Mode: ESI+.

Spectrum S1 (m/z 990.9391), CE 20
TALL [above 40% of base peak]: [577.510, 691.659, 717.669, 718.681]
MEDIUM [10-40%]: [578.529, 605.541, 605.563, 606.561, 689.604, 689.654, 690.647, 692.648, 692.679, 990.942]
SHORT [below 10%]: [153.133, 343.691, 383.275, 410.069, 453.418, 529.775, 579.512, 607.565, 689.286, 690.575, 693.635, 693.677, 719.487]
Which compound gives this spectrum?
Composition C63H124NO6+; not identified further. Class: Glycerolipids. Eluted at 11.8 min.
Assigned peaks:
577.510: C36H67NO4+•
605.541: C38H71NO4+•
691.659: C45H87O4+
693.635: C44H85O5+
693.677: C45H89O4+
990.942: C63H124NO6+ (precursor)

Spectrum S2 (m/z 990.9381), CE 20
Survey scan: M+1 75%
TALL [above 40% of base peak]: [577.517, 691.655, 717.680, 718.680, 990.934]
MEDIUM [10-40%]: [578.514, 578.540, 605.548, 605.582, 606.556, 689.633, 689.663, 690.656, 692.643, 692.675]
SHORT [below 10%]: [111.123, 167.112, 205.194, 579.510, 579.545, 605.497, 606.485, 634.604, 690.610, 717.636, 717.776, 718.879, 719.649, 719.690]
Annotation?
Precursor ion composition C63H124NO6+; no structure assigned. Eluted at 11.8 min.
Assigned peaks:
577.517: C37H69O4+
578.514: C36H68NO4+
605.548: C39H73O4+
605.582: C40H77O3+
689.633: C44H83NO4+•
691.655: C45H87O4+
717.680: C47H89O4+
990.934: C63H124NO6+ (precursor)

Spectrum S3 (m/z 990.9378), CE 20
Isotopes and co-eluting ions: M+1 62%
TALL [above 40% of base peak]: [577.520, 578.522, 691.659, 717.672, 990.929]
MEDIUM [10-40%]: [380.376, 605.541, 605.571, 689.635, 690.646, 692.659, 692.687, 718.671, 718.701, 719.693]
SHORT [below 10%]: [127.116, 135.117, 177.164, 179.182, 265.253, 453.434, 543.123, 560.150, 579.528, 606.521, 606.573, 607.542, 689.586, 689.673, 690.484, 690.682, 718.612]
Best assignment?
Level 4: C63H124NO6+. Eluted at 11.8 min.
Assigned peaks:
265.253: C18H33O+
577.520: C37H69O4+
605.541: C38H71NO4+•
689.635: C44H83NO4+•
691.659: C45H87O4+
692.659: C44H86NO4+
692.687: C45H90NO3+
717.672: C47H89O4+
718.671: C46H88NO4+
719.693: C47H91O4+

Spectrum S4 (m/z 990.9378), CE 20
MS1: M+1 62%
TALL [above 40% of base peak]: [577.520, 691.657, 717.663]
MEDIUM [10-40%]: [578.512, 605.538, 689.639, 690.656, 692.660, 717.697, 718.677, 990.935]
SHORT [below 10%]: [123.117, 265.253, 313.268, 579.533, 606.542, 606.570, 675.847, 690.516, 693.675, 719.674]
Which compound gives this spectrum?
Composition C63H124NO6+; not identified further. Class: Glycerolipids. Eluted at 11.8 min.
Assigned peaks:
265.253: C18H33O+
577.520: C37H69O4+
578.512: C36H68NO4+
579.533: C37H71O4+
605.538: C38H71NO4+•
689.639: C45H85O4+
691.657: C45H87O4+
693.675: C45H89O4+
717.663: C46H87NO4+•
990.935: C63H124NO6+ (precursor)

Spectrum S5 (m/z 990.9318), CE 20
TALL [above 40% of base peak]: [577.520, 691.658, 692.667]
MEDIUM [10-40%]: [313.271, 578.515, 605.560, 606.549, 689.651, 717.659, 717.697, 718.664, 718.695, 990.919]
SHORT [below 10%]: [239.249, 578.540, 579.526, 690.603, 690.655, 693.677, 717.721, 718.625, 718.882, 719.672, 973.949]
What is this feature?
Composition C63H124NO6+; not identified further. Class: Glycerolipids. Eluted at 11.8 min.
Assigned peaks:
313.271: C19H37O3+
577.520: C37H69O4+
578.515: C36H68NO4+
606.549: C38H72NO4+
691.658: C45H87O4+
693.677: C45H89O4+
717.659: C46H87NO4+•

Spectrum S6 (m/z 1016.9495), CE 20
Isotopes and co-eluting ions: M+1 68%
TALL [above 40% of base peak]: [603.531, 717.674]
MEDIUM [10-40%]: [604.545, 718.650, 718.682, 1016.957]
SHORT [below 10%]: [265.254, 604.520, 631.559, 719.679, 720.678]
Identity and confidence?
Lipid: TG 62:2 (C65H122O6, [M+NH4]+). Eluted at 11.8 min.
Assigned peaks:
603.531: C39H71O4+
604.545: C39H72O4+•
717.674: C47H89O4+
718.650: C46H86O5+•
1016.957: C65H126NO6+ (precursor)

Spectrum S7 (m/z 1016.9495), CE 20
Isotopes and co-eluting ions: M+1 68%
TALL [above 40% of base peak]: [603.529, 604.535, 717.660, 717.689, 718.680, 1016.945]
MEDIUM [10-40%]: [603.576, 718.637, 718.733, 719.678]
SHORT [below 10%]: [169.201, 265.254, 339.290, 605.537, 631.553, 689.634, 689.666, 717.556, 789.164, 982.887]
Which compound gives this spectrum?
Unknown. Eluted at 11.8 min.

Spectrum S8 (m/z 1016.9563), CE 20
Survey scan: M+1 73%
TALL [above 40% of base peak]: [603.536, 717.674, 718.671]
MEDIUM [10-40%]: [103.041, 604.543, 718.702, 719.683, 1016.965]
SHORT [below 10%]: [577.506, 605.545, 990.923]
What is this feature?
Composition C65H126NO6+; not identified further. Class: Glycerolipids. Eluted at 11.9 min.
Assigned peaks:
603.536: C39H71O4+
604.543: C39H72O4+•
717.674: C47H89O4+
718.671: C46H88NO4+
718.702: C47H92NO3+
1016.965: C65H126NO6+ (precursor)

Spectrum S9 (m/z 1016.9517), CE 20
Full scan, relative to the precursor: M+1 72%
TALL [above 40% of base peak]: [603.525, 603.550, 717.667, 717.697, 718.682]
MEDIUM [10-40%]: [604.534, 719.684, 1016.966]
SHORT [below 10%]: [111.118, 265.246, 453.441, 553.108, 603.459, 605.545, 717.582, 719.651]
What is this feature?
Composition C65H126NO6+; not identified further. Class: Glycerolipids. Eluted at 11.9 min.
Assigned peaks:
603.525: C38H69NO4+•
604.534: C38H70NO4+
717.667: C46H87NO4+•
719.651: C46H87O5+
1016.966: C65H126NO6+ (precursor)

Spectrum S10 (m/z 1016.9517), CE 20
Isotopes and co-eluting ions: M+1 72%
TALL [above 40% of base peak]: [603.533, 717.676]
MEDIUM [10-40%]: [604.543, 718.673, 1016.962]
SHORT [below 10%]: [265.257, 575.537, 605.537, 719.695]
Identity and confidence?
Composition C65H126NO6+; not identified further. Class: Glycerolipids. Eluted at 11.9 min.
Assigned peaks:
575.537: C38H71O3+
603.533: C39H71O4+
604.543: C39H72O4+•
717.676: C47H89O4+
718.673: C46H88NO4+
719.695: C47H91O4+
1016.962: C65H126NO6+ (precursor)

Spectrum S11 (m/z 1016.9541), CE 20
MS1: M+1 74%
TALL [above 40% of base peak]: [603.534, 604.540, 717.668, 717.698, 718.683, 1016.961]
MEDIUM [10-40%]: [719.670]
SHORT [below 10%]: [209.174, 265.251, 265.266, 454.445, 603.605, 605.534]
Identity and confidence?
Composition C65H126NO6+; not identified further. Class: Glycerolipids. Eluted at 11.9 min.
Assigned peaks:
265.251: C18H33O+
603.534: C39H71O4+
603.605: C41H79O2+
604.540: C39H72O4+•
717.668: C46H87NO4+•
1016.961: C65H126NO6+ (precursor)

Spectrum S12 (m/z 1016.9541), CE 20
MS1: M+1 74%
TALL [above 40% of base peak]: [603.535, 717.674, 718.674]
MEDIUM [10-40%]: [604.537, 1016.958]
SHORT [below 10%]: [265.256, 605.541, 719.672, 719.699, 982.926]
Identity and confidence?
Composition C65H126NO6+; not identified further. Class: Glycerolipids. Eluted at 11.9 min.
Assigned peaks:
603.535: C39H71O4+
717.674: C47H89O4+
718.674: C46H88NO4+
1016.958: C65H126NO6+ (precursor)

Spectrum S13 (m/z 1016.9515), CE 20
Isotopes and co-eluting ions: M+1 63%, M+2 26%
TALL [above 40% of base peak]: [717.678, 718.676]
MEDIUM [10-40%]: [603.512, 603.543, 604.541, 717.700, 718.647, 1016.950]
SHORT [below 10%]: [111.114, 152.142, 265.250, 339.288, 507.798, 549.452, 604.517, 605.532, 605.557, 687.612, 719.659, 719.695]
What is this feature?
Composition C65H126NO6+; not identified further. Class: Glycerolipids. Eluted at 11.9 min.
Assigned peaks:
152.142: C10H18N+
339.288: C21H39O3+
604.541: C39H72O4+•
717.678: C47H89O4+
718.647: C46H86O5+•
718.676: C46H88NO4+
719.659: C46H87O5+
719.695: C47H91O4+
1016.950: C65H126NO6+ (precursor)

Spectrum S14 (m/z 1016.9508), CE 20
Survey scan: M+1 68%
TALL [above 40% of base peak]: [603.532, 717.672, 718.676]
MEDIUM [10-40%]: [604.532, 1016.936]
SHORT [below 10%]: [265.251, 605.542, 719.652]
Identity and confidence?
Composition C65H126NO6+; not identified further. Class: Glycerolipids. Eluted at 11.9 min.
Assigned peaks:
603.532: C39H71O4+
604.532: C38H70NO4+
717.672: C47H89O4+
718.676: C46H88NO4+
719.652: C46H87O5+

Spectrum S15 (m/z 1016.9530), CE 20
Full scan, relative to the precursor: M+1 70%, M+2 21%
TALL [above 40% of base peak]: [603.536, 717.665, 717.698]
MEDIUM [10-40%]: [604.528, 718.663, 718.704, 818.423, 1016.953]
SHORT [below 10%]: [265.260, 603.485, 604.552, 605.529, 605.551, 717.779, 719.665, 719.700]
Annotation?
Composition C65H126NO6+; not identified further. Class: Glycerolipids. Eluted at 11.9 min.
Assigned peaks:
603.536: C39H71O4+
604.528: C38H70NO4+
604.552: C35H74NO6+
605.551: C39H73O4+
717.665: C46H87NO4+•
718.704: C47H92NO3+
1016.953: C65H126NO6+ (precursor)

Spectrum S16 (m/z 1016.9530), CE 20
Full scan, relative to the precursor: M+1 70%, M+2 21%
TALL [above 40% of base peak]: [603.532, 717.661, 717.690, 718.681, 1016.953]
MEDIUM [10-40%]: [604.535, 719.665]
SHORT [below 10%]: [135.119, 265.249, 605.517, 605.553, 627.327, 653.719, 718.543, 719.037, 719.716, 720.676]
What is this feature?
Composition C65H126NO6+; not identified further. Class: Glycerolipids. Eluted at 11.9 min.
Assigned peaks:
603.532: C39H71O4+
605.517: C38H69O5+
717.661: C46H87NO4+•
1016.953: C65H126NO6+ (precursor)

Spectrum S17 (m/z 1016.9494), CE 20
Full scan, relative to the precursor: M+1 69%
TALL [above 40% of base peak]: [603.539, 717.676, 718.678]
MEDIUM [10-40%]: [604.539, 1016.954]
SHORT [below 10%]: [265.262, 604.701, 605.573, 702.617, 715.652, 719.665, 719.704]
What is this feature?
Level 3: TG 62:2 | C65H122O6 | [M+NH4]+. Eluted at 11.9 min.
Assigned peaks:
603.539: C39H71O4+
604.539: C39H72O4+•
717.676: C47H89O4+
1016.954: C65H126NO6+ (precursor)

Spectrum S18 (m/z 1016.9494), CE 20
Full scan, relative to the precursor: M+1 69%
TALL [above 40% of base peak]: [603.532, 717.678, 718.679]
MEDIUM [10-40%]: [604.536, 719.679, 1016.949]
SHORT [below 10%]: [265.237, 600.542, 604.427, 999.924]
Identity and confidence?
[M+NH4]+ of TG 62:2, C65H122O6 (rule-based lipid annotation). Eluted at 11.9 min.
Assigned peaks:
603.532: C39H71O4+
717.678: C47H89O4+
1016.949: C65H126NO6+ (precursor)

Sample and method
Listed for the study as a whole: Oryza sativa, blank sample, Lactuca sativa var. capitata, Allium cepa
Mass spectrometer: Waters Xevo G2 Q-Tof
Sample metadata: biomaterial provider: NARO Genebank; organism: Oryza sativa; cultivar: Jarjan; bio material: MAFF:JP71261; tissue: caryopsis
Project: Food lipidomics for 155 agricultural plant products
